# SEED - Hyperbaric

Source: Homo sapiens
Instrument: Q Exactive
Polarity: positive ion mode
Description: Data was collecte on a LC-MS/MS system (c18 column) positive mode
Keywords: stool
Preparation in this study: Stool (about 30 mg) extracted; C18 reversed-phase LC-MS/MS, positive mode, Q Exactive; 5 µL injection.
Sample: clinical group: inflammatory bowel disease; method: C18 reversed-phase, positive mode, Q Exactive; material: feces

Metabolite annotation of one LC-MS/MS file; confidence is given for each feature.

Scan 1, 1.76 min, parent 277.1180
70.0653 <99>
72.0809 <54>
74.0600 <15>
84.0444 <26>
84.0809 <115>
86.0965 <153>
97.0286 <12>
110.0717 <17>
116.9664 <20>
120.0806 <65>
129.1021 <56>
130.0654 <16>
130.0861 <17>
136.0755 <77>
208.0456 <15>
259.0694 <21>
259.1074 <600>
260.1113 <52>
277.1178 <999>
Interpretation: Ion formula C14H17N2O4+; adduct and structure open. Estimated probability 0.99.
Structure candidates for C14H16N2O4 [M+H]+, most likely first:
- 3-(5-benzyl-3,6-dioxopiperazin-2-yl)propanoic acid, O=C(O)CCC1NC(=O)C(Cc2ccccc2)NC1=O, p=0.14
- none of these, p=0.86
Peaks:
- 277.1178: C14H17N2O4+ precursor
- 259.1074: C14H15N2O3+
- 136.0755: C8H10NO+
- 129.1021: C6H13N2O+
- 120.0806: C8H10N+
- 86.0965: C5H12N+
- 84.0809: C5H10N+
- 84.0444: C4H6NO+
- 72.0809: C4H10N+
- 70.0653: C4H8N+

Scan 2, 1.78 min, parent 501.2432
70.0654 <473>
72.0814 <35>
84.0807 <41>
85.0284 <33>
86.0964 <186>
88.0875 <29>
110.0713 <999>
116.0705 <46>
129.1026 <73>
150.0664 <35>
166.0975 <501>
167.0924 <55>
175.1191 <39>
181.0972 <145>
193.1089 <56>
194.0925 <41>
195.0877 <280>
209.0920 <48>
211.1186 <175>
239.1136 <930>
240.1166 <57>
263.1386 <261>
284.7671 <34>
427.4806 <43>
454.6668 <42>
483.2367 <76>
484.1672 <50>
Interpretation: C24H33N6O6+; most likely C24H32N6O6 as [M+H]+. No structure assigned. Estimated probability 0.99.
Structure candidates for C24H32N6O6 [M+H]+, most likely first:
- CC(O)C(NC(=O)C(N)Cc1cnc[nH]1)C(=O)N1CCCC1C(=O)NC(Cc1ccccc1)C(=O)O (in silico), p=0.21
- none of these, p=0.79
Peaks:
- 483.2367: C24H31N6O5+
- 263.1386: C14H19N2O3+
- 239.1136: C10H15N4O3+
- 209.0920: C10H13N2O3+
- 195.0877: C8H11N4O2+
- 194.0925: C9H12N3O2+
- 193.1089: C9H13N4O+
- 181.0972: C9H13N2O2+
- 166.0975: C8H12N3O+
- 129.1026: C6H13N2O+
- 116.0705: C5H10NO2+
- 110.0713: C5H8N3+
- 86.0964: C5H12N+
- 84.0807: C5H10N+
- 70.0654: C4H8N+

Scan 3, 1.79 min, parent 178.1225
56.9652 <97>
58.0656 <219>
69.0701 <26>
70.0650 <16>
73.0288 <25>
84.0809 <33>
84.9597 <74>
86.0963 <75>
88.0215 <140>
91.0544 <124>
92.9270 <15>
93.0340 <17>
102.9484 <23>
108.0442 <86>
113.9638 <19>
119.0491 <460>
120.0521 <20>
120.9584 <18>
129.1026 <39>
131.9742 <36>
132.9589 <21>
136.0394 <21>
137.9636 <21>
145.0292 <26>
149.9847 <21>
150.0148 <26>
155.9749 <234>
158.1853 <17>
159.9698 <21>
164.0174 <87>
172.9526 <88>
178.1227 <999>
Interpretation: Ion formula C11H16NO+; adduct and structure open. Estimated probability 0.99.
Structure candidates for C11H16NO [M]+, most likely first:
- (2-formylphenyl)methyl-trimethylazanium, C[N+](C)(C)Cc1ccccc1C=O, p=0.30
- (3-formylphenyl)methyl-trimethylazanium, C[N+](C)(C)Cc1cccc(C=O)c1, p=0.27
- trimethyl(phenacyl)azanium, C[N+](C)(C)CC(=O)c1ccccc1, p=0.10
- (4-formylphenyl)methyl-trimethylazanium, C[N+](C)(C)Cc1ccc(C=O)cc1, p=0.08
- none of these, p=0.25
Peaks:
- 178.1227: C11H16NO+ precursor
- 119.0491: C8H7O+
- 108.0442: C6H6NO+
- 91.0544: C7H7+
- 86.0963: C5H12N+
- 84.0809: C5H10N+
- 69.0701: C5H9+
- 58.0656: C3H8N+

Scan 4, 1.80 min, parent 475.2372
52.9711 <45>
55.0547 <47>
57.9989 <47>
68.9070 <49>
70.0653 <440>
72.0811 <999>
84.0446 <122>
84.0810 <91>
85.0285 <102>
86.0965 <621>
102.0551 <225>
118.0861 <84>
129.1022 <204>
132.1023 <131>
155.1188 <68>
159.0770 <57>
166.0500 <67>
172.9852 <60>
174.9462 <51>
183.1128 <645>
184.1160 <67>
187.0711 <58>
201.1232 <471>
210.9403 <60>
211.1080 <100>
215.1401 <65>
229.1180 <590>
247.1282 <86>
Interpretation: Ion formula C20H35N4O9+; adduct and structure open. Estimated probability 0.97.
Peaks:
- 247.1282: C10H19N2O5+
- 229.1180: C10H17N2O4+
- 211.1080: C10H15N2O3+
- 201.1232: C9H17N2O3+
- 187.0711: C7H11N2O4+
- 183.1128: C9H15N2O2+
- 166.0500: C8H8NO3+
- 159.0770: C6H11N2O3+
- 155.1188: C8H15N2O+
- 132.1023: C6H14NO2+
- 129.1022: C6H13N2O+
- 118.0861: C5H12NO2+
- 102.0551: C4H8NO2+
- 86.0965: C5H12N+
- 85.0285: C4H5O2+
- 84.0810: C5H10N+
- 84.0446: C4H6NO+
- 72.0811: C4H10N+
- 70.0653: C4H8N+
- 55.0547: C4H7+

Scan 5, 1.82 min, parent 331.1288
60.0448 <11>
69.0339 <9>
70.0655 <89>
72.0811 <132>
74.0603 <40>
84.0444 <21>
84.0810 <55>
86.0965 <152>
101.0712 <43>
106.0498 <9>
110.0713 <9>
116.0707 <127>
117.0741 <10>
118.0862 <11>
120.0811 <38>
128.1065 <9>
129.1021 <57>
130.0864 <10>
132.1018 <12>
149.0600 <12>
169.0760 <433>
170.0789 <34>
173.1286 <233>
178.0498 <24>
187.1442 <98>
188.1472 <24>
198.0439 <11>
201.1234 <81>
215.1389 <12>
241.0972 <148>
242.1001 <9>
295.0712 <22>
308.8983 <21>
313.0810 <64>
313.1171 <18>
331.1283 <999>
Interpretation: Level 4: C17H18N2O5 | [M+H]+.
Peaks:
- 331.1283: C17H19N2O5+ precursor
- 313.1171: C17H17N2O4+
- 241.0972: C14H13N2O2+
- 178.0498: C9H8NO3+
- 169.0760: C11H9N2+
- 129.1021: C6H13N2O+
- 120.0811: C8H10N+
- 116.0707: C5H10NO2+
- 101.0712: C4H9N2O+
- 86.0965: C5H12N+
- 84.0810: C5H10N+
- 84.0444: C4H6NO+
- 74.0603: C3H8NO+
- 72.0811: C4H10N+
- 70.0655: C4H8N+

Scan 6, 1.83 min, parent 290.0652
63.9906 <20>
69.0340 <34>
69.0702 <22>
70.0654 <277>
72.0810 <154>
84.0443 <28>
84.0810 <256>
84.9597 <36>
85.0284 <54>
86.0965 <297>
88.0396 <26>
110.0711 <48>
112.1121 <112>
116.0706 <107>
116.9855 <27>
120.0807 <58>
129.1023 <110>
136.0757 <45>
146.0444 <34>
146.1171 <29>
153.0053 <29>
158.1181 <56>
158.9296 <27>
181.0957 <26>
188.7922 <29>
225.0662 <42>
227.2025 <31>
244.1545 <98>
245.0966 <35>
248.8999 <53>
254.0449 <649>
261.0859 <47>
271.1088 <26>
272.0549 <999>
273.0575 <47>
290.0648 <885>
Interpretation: Best formula C14H11NO6 as [M+H]+; not identified further.
Peaks:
- 290.0648: C14H12NO6+ precursor
- 272.0549: C14H10NO5+
- 254.0449: C14H8NO4+
- 85.0284: C4H5O2+

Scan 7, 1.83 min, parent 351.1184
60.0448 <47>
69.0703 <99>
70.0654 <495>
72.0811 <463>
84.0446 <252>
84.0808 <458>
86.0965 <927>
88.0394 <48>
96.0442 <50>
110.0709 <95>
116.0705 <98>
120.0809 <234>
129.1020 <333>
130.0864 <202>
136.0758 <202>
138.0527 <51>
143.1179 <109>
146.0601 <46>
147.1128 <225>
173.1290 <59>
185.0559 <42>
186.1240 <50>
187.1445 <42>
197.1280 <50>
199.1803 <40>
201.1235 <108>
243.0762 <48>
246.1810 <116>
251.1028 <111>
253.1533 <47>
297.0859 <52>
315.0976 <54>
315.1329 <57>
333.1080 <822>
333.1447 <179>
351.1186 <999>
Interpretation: Ion C16H19N2O7+; neutral C16H18N2O7, RDBE 9; structure open.
Peaks:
- 351.1186: C16H19N2O7+ precursor
- 333.1080: C16H17N2O6+
- 315.0976: C16H15N2O5+
- 297.0859: C16H13N2O4+
- 251.1028: C12H15N2O4+
- 243.0762: C13H11N2O3+
- 185.0559: C7H9N2O4+
- 146.0601: C9H8NO+
- 136.0758: C8H10NO+
- 130.0864: C6H12NO2+
- 129.1020: C6H13N2O+
- 120.0809: C8H10N+
- 116.0705: C5H10NO2+
- 96.0442: C5H6NO+
- 88.0394: C3H6NO2+
- 86.0965: C5H12N+
- 84.0808: C5H10N+
- 84.0446: C4H6NO+
- 72.0811: C4H10N+
- 70.0654: C4H8N+
- 69.0703: C5H9+
- 60.0448: C2H6NO+

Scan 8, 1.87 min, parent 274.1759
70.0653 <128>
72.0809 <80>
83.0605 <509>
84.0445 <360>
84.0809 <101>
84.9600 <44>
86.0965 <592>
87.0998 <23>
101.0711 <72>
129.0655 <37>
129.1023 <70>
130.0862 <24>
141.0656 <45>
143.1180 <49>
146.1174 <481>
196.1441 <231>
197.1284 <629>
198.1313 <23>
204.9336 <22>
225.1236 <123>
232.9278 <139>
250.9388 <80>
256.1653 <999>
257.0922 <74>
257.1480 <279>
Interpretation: C12H24N3O4+; most likely C12H23N3O4 as [M+H]+. No structure assigned. Likely class: Carboxylic acids and derivatives. Estimated probability 0.98.
Structure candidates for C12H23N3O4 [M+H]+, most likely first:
- COC(=O)C(CC(C)C)NC(=O)C(N)CCC(N)=O (in silico), p=0.18
- none of these, p=0.82
Peaks:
- 256.1653: C12H22N3O3+
- 225.1236: C11H17N2O3+
- 197.1284: C10H17N2O2+
- 196.1441: C10H18N3O+
- 146.1174: C7H16NO2+
- 143.1180: C7H15N2O+
- 141.0656: C6H9N2O2+
- 129.1023: C6H13N2O+
- 101.0711: C4H9N2O+
- 86.0965: C5H12N+
- 84.0809: C5H10N+
- 84.0445: C4H6NO+
- 83.0605: C4H7N2+
- 72.0809: C4H10N+
- 70.0653: C4H8N+

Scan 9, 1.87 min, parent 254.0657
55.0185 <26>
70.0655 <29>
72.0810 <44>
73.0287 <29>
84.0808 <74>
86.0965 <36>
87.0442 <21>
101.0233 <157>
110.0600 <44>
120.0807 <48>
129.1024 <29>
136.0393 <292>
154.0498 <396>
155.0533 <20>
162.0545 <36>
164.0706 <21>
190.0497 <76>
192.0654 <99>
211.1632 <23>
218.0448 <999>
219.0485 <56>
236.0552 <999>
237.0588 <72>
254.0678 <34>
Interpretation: C11H12NO6+; most likely C11H11NO6 as [M+H]+. No structure assigned. Estimated probability 1.00.
Structure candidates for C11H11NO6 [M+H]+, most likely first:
- 5-(3-carboxypropanoylamino)-2-hydroxybenzoic acid, O=C(O)CCC(=O)Nc1ccc(O)c(C(=O)O)c1, p=0.49
- 4-(3-carboxypropanoylamino)-2-hydroxybenzoic acid, O=C(O)CCC(=O)Nc1ccc(C(=O)O)c(O)c1, p=0.12
- none of these, p=0.39
Peaks:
- 254.0678: C11H12NO6+ precursor
- 236.0552: C11H10NO5+
- 218.0448: C11H8NO4+
- 192.0654: C10H10NO3+
- 190.0497: C10H8NO3+
- 154.0498: C7H8NO3+
- 136.0393: C7H6NO2+
- 120.0807: C8H10N+
- 110.0600: C6H8NO+
- 101.0233: C4H5O3+

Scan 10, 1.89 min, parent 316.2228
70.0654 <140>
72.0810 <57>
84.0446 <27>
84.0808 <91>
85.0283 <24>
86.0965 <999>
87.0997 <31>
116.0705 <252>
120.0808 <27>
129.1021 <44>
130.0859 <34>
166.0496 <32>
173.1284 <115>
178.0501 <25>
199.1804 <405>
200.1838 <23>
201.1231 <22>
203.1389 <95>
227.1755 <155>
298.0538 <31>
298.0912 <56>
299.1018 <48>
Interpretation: C15H30N3O4+; most likely C15H29N3O4 as [M+H]+. No structure assigned. Estimated probability 0.97.
Peaks:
- 227.1755: C12H23N2O2+
- 203.1389: C9H19N2O3+
- 199.1804: C11H23N2O+
- 173.1284: C8H17N2O2+
- 129.1021: C6H13N2O+
- 116.0705: C5H10NO2+
- 86.0965: C5H12N+
- 84.0808: C5H10N+
- 72.0810: C4H10N+
- 70.0654: C4H8N+

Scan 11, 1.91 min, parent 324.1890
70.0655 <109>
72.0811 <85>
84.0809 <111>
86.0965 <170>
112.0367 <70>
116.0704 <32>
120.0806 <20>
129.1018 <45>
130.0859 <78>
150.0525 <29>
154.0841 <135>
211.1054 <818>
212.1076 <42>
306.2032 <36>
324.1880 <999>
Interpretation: C14H27N3NaO4+; most likely C14H27N3O4 as [M+Na]+. No structure assigned. Estimated probability 0.95.
Peaks:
- 324.1880: C14H27N3NaO4+ precursor
- 211.1054: C8H16N2NaO3+
- 154.0841: C6H13NNaO2+
- 130.0859: C6H12NO2+
- 129.1018: C6H13N2O+
- 112.0367: C3H7NNaO2+
- 86.0965: C5H12N+
- 84.0809: C5H10N+
- 72.0811: C4H10N+
- 70.0655: C4H8N+

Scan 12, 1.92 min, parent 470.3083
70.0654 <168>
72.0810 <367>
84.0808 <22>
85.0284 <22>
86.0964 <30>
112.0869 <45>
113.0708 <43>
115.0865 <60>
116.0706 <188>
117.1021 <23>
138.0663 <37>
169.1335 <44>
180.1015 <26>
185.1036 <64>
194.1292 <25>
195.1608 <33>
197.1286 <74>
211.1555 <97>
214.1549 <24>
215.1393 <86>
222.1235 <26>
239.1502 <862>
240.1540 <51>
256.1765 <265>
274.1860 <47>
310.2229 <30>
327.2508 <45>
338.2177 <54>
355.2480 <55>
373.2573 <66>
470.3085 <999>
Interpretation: C21H40N7O5+; most likely C21H39N7O5 as [M+H]+. No structure assigned. Estimated probability 0.96.
Structure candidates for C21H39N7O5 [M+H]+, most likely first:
- CC(C)C(N)C(=O)NC(CCCNC(=N)N)C(=O)NC(C(=O)N1CCCC1C(=O)O)C(C)C (in silico), p=0.15
- none of these, p=0.85
Peaks:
- 470.3085: C21H40N7O5+ precursor
- 338.2177: C16H28N5O3+
- 327.2508: C15H31N6O2+
- 256.1765: C11H22N5O2+
- 239.1502: C11H19N4O2+
- 215.1393: C10H19N2O3+
- 211.1555: C10H19N4O+
- 197.1286: C10H17N2O2+
- 185.1036: C7H13N4O2+
- 169.1335: C9H17N2O+
- 138.0663: C6H8N3O+
- 116.0706: C5H10NO2+
- 115.0865: C5H11N2O+
- 113.0708: C5H9N2O+
- 112.0869: C5H10N3+
- 72.0810: C4H10N+
- 70.0654: C4H8N+
